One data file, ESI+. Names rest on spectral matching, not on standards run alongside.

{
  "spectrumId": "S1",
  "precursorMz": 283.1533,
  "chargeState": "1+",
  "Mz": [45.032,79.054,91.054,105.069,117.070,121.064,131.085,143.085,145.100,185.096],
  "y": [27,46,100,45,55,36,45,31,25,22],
  "label": ["","C6H7+","C7H7+","C8H9+","C9H9+","C8H9O+","C10H11+","C11H11+","","C13H13O+ loss of C2H10O4"]
}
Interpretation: The ion is C15H23O5+. Confidence 1.00. RT = 5.3 min

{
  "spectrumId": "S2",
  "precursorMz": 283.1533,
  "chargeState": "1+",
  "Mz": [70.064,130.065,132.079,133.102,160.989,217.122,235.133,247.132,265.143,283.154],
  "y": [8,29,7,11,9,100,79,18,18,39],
  "label": ["","","","C10H13+","","C14H17O2+ loss of CH6O3","C14H19O3+ loss of CH4O2","C15H19O3+ loss of 2 H2O","C15H21O4+ loss of H2O","precursor"]
}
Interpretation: Likely formula C15H22O5 ([M+H]+, ion C15H23O5+). Confidence 0.94. RT = 5.3 min

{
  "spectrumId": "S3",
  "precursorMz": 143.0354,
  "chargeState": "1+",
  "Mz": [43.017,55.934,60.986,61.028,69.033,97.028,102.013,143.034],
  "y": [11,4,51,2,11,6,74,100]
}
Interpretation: Unassigned. RT = 5.3 min

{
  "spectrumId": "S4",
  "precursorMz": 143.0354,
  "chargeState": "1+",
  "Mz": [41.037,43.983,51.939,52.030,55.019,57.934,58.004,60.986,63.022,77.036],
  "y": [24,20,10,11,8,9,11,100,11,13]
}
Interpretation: Unassigned. RT = 5.3 min

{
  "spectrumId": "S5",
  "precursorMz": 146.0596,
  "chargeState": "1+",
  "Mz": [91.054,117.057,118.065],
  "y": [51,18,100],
  "label": ["C7H7+ loss of C2HNO","C8H7N+•","C8H8N+ loss of CO"]
}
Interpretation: The ion is C9H8NO+. Confidence 1.00. RT = 5.3 min

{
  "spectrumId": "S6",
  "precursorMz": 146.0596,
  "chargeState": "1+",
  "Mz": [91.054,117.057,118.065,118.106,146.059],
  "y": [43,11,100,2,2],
  "label": ["C7H7+ loss of C2HNO","C8H7N+•","C8H8N+ loss of CO","","precursor"]
}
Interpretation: The ion is C9H8NO+. Confidence 1.00. RT = 5.4 min

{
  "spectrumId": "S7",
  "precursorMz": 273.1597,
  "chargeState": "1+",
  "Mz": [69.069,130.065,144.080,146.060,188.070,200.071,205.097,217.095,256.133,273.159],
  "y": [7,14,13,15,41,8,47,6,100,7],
  "label": ["C5H9+","C9H8N+","C10H10N+","C9H8NO+","C11H10NO2+ loss of C5H11N","","C11H13N2O2+ loss of C5H8","","C16H18NO2+ loss of NH3","precursor"]
}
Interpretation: Likely formula C16H20N2O2 ([M+H]+, ion C16H21N2O2+). Class: Indoles and derivatives. Confidence 0.95. RT = 5.4 min.
Possible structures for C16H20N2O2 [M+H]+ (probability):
  CC(C)=CCc1cccc2[nH]cc(CC(N)C(=O)O)c12: 10%
  R-n-dmat, C=CC(C)(C)n1cc(CC(N)C(=O)O)c2ccccc21: 10%
  2-amino-3-[1-(3-methylbut-2-enyl)indol-3-yl]propanoic acid, CC(C)=CCn1cc(CC(N)C(=O)O)c2ccccc21: 4%
  7-(3-methylbut-2-enyl)-tryptophan, CC(C)=CCc1cccc2c(CC(N)C(=O)O)c[nH]c12: 4%
  CC(C)=CCc1ccc2c(CC(N)C(=O)O)c[nH]c2c1: 4%
  none of these: 68%

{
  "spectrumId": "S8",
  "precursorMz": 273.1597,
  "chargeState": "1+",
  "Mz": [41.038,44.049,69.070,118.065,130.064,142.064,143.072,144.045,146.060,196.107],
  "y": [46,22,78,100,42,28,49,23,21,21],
  "label": ["C3H5+","C2H6N+","C5H9+","C8H8N+","C9H8N+","C10H8N+","C10H9N+•","C9H6NO+","C9H8NO+",""]
}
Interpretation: The ion is C16H21N2O2+. Confidence 0.91. RT = 5.4 min

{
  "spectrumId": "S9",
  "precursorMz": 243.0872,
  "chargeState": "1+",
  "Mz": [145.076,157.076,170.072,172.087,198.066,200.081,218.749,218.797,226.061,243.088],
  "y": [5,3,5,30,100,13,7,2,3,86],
  "label": ["C9H9N2+ loss of C3H2N2O2","","C10H8N3+ loss of C2H3NO2","C10H10N3+ loss of C2HNO2","C11H8N3O+ loss of CH3NO","C11H10N3O+ loss of HNCO","","","C12H8N3O2+ loss of NH3","precursor"]
}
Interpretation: Neutral formula C12H10N4O2 ([M+H]+); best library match lumichrome, SMILES Cc1cc2nc3[nH]c(=O)[nH]c(=O)c3nc2cc1C. Class: Pteridines and derivatives. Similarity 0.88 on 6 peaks. RT = 5.4 min

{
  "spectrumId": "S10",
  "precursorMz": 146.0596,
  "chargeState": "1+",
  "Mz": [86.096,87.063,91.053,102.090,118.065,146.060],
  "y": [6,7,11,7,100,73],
  "label": ["","","C7H7+ loss of C2HNO","","C8H8N+ loss of CO","precursor"]
}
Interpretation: The ion is C9H8NO+. Confidence 1.00. RT = 5.4 min

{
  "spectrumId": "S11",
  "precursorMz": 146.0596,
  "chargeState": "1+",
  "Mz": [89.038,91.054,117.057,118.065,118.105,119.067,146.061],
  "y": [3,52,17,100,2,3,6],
  "label": ["","C7H7+ loss of C2HNO","C8H7N+•","C8H8N+ loss of CO","","","precursor"]
}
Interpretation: The ion is C9H8NO+. Confidence 1.00. RT = 5.4 min

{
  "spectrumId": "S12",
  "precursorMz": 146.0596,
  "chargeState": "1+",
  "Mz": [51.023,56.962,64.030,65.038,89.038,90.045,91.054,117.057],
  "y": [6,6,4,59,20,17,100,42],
  "label": ["C4H3+ loss of C5H5NO","","","C5H5+ loss of C4H3NO","C7H5+ loss of C2H3NO","C7H6+•","C7H7+ loss of C2HNO","C8H7N+•"]
}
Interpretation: The ion is C9H8NO+. Class: Indoles and derivatives. Confidence 0.99. RT = 5.4 min

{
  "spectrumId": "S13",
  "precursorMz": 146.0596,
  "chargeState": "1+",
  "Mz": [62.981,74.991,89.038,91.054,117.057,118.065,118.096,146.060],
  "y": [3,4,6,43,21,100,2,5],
  "label": ["","","C7H5+ loss of C2H3NO","C7H7+ loss of C2HNO","C8H7N+•","C8H8N+ loss of CO","","precursor"]
}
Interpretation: The ion is C9H8NO+. Confidence 1.00. RT = 5.4 min

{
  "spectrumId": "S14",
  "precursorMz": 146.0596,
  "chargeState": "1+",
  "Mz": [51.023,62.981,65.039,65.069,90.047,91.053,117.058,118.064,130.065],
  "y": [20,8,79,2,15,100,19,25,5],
  "label": ["C4H3+ loss of C5H5NO","","C5H5+ loss of C4H3NO","","C7H6+•","C7H7+ loss of C2HNO","C8H7N+•","C8H8N+ loss of CO",""]
}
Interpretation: The ion is C9H8NO+. Class: Indoles and derivatives. Confidence 0.99. RT = 5.4 min

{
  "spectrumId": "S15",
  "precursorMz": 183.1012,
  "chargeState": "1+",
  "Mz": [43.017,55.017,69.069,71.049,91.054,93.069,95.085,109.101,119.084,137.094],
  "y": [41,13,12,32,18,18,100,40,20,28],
  "label": ["C2H3O+","C3H3O+","C5H9+","C4H7O+","C7H7+ loss of C3H8O3","C7H9+ loss of C3H6O3","C7H11+ loss of C3H4O3","C8H13+ loss of C2H2O3","C9H11+ loss of CH2O2 + H2O",""]
}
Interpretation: Likely formula C10H14O3 ([M+H]+, ion C10H15O3+). Confidence 0.95. RT = 5.6 min

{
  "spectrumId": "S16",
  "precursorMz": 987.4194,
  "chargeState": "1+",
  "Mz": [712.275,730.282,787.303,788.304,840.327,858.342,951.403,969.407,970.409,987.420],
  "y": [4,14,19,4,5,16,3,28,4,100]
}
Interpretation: Unknown. RT = 5.7 min

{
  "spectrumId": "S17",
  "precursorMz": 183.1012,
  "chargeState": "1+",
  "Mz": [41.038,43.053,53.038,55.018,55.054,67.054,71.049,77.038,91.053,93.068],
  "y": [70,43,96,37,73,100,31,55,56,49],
  "label": ["C3H5+","C3H7+","C4H5+","C3H3O+","C4H7+","C5H7+","C4H7O+","C6H5+","C7H7+ loss of C3H8O3",""]
}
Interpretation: Likely formula C10H14O3 ([M+H]+, ion C10H15O3+). Confidence 0.84. RT = 5.7 min

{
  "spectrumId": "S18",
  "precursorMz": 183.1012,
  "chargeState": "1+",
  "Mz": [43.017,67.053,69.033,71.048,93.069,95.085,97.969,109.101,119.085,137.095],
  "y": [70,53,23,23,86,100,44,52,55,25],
  "label": ["C2H3O+","C5H7+","C4H5O+","C4H7O+","C7H9+ loss of C3H6O3","C7H11+ loss of C3H4O3","","C8H13+ loss of C2H2O3","C9H11+ loss of CH2O2 + H2O",""]
}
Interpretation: Likely formula C10H14O3 ([M+H]+, ion C10H15O3+). Confidence 0.94. RT = 5.7 min

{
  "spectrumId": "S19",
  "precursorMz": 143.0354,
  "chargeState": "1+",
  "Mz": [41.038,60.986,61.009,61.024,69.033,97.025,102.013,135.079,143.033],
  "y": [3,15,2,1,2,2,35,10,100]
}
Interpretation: Unassigned. RT = 5.8 min

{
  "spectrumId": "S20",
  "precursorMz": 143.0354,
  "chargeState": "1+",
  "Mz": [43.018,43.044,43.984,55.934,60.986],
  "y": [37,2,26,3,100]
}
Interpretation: No annotation. RT = 5.9 min

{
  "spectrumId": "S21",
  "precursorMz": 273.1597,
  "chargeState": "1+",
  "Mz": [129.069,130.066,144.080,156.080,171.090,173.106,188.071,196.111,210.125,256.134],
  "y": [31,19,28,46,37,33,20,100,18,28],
  "label": ["C10H9+","C9H8N+","C10H10N+","C11H10N+","","C11H13N2+","C11H10NO2+ loss of C5H11N","C14H14N+ loss of C2H7NO2","","C16H18NO2+ loss of NH3"]
}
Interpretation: Likely formula C16H20N2O2 ([M+H]+, ion C16H21N2O2+). Confidence 0.94. RT = 5.9 min.
Possible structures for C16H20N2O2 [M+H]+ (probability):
  CC(C)=CCc1cccc2[nH]cc(CC(N)C(=O)O)c12: 35%
  7-(3-methylbut-2-enyl)-tryptophan, CC(C)=CCc1cccc2c(CC(N)C(=O)O)c[nH]c12: 11%
  CC(C)=CCc1[nH]c2ccccc2c1CC(N)C(=O)O: 4%
  none of these: 50%

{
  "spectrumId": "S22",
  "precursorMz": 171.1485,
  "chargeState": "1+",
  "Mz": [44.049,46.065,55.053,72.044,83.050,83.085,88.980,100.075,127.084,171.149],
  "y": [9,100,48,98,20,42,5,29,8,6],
  "label": ["C2H6N+","C2H8N+","C4H7+","C3H6NO+ loss of C6H13N","C5H7O+ loss of C4H12N2","C6H11+ loss of C3H8N2O","","C5H10NO+ loss of C4H9N","","precursor"]
}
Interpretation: Likely formula C9H18N2O ([M+H]+, ion C9H19N2O+). Class: Organic carbonic acids and derivatives. Confidence 0.92. RT = 6.0 min.
Possible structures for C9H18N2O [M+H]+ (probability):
  3-Cyclohexyl-1,1-dimethylurea, CN(C)C(=O)NC1CCCCC1: 22%
  none of these: 78%

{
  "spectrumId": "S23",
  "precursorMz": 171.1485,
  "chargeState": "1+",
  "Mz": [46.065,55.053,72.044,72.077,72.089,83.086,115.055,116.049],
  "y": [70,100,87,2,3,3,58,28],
  "label": ["C2H8N+","C4H7+","C3H6NO+ loss of C6H13N","","","","",""]
}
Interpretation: Likely formula C9H18N2O ([M+H]+, ion C9H19N2O+). Confidence 0.96. RT = 6.0 min.
Possible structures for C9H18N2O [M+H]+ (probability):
  3-Cyclohexyl-1,1-dimethylurea, CN(C)C(=O)NC1CCCCC1: 17%
  none of these: 83%

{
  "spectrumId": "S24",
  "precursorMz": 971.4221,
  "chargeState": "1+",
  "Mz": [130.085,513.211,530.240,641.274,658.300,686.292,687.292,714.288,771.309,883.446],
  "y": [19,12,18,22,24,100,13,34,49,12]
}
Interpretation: Unassigned. RT = 6.1 min

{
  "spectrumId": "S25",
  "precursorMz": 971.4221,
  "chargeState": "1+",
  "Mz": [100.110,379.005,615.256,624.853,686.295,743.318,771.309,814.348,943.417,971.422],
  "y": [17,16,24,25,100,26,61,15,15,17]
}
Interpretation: No annotation. RT = 6.1 min

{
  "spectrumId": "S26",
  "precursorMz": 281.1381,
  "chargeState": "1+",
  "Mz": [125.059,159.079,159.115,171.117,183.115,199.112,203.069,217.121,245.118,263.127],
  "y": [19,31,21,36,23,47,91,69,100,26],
  "label": ["C7H9O2+","","","C13H15+","","C14H15O+ loss of CH6O4","C12H11O3+ loss of C3H10O2","C14H17O2+ loss of CH2O2 + H2O","C15H17O3+ loss of 2 H2O","C15H19O4+ loss of H2O"]
}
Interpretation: The ion is C15H21O5+. Class: Prenol lipids. Confidence 1.00. RT = 6.1 min

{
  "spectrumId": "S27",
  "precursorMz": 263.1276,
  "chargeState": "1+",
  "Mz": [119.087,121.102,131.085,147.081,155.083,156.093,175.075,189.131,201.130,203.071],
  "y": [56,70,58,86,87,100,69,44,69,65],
  "label": ["","","C10H11+","C10H11O+","","C12H12+•","C11H11O2+ loss of C4H8O2","","","C12H11O3+ loss of C3H8O"]
}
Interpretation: The ion is C15H19O4+. Confidence 0.96. RT = 6.1 min

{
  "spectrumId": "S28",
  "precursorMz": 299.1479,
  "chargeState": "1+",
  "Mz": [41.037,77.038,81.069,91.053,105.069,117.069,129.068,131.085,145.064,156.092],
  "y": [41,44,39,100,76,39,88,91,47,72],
  "label": ["C3H5+","C6H5+","C6H9+","C7H7+","C8H9+","C9H9+","","C10H11+","C10H9O+",""]
}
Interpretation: Likely formula C15H22O6 ([M+H]+, ion C15H23O6+). Class: Prenol lipids. Confidence 0.95. RT = 6.1 min

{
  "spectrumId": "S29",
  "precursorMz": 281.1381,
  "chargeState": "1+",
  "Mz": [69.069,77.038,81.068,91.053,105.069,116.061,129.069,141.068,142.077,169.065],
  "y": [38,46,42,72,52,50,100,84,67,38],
  "label": ["C5H9+","C6H5+","","C7H7+","C8H9+","C9H8+•","C10H9+","","C11H10+•","C12H9O+"]
}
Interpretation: The ion is C15H21O5+. Confidence 1.00. RT = 6.2 min

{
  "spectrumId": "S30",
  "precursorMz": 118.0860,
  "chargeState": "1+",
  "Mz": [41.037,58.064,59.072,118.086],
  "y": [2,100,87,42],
  "label": ["","C3H8N+ loss of C2H4O2","","precursor"]
}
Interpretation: The ion is C5H12NO2+. Class: Carboxylic acids and derivatives. Confidence 1.00. RT = 6.2 min

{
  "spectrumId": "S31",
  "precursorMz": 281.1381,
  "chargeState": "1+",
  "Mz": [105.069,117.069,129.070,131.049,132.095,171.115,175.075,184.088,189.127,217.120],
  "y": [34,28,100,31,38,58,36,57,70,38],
  "label": ["C8H9+","C9H9+","C10H9+","C9H7O+","","","C11H11O2+","C13H12O+•","C13H17O+ loss of C2H4O4",""]
}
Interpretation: The ion is C15H21O5+. Class: Prenol lipids. Confidence 0.99. RT = 6.2 min.
Possible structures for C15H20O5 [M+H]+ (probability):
  Koningic acid, CC(C)C1CCC2(CO2)C2C(=O)OCC(C(=O)O)=CC12: 14%
  CC(C)C1CCC2=C(C(=O)OC2)C1C=C(CO)C(=O)O: 6%
  none of these: 80%

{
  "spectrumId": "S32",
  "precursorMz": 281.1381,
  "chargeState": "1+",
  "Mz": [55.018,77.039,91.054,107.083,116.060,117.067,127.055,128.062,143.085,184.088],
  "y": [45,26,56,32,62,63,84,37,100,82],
  "label": ["C3H3O+","C6H5+","C7H7+","","","","","C10H8+•","C11H11+","C13H12O+•"]
}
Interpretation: The ion is C15H21O5+. Confidence 0.90. RT = 6.2 min

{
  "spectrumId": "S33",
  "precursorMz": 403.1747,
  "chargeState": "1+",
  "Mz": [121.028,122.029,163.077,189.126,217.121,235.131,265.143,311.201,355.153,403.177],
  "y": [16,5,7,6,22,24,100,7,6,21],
  "label": ["C7H5O2+","","","","C14H17O2+","","C15H21O4+","","C21H23O5+ loss of CH4O2","precursor"]
}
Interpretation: The ion is C22H27O7+. Confidence 0.90. RT = 6.2 min.
Possible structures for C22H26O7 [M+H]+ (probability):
  dideacetyl astellolide B, CC1(CO)CCCC2(CO)C3=C(CC(OC(=O)c4ccc(O)cc4)C12)C(=O)OC3: 19%
  none of these: 81%

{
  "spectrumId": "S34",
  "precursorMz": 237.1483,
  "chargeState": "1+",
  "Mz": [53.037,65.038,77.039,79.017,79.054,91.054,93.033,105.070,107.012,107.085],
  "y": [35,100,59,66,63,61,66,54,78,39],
  "label": ["","C5H5+","C6H5+","C5H3O+","C6H7+","C7H7+","C6H5O+","C8H9+","","C8H11+"]
}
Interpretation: Likely formula C14H20O3 ([M+H]+, ion C14H21O3+). Confidence 0.91. RT = 6.3 min

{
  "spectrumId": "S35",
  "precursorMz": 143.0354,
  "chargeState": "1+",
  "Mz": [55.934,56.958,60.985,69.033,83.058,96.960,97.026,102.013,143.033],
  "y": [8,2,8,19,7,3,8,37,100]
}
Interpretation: Not annotated. RT = 6.3 min

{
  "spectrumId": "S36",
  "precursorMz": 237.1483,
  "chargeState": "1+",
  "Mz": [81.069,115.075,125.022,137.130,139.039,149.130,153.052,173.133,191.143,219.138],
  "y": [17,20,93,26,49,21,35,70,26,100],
  "label": ["C6H9+","C6H11O2+","C6H5O3+","","C7H7O3+ loss of C7H14","","","C13H17+ loss of CH2O2 + H2O","C13H19O+ loss of CH2O2","C14H19O2+ loss of H2O"]
}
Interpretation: The ion is C14H21O3+. Confidence 1.00. RT = 6.3 min

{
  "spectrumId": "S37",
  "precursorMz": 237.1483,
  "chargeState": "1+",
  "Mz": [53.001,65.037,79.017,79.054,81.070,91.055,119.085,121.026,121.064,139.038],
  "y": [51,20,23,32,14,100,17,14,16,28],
  "label": ["C3HO+","","C5H3O+","C6H7+","C6H9+","C7H7+","C9H11+","","C8H9O+","C7H7O3+ loss of C7H14"]
}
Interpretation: The ion is C14H21O3+. Confidence 0.98. RT = 6.3 min

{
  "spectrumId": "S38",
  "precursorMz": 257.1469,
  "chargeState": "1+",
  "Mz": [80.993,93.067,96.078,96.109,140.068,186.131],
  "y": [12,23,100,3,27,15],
  "label": ["","","C4H11NNa+","","C5H11NNaO2+",""]
}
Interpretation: The ion is C10H22N2NaO4+. Confidence 0.97. RT = 6.3 min

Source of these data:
Sample origin: Aspergillus section Flavi
MS platform: Agilent Quadrupole Time-of-Flight LC/MS
Material: agar culture plugs
Time: 7 days
Extract: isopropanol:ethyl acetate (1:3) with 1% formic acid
Medium: Czapek yeast agar (CYA)
Title: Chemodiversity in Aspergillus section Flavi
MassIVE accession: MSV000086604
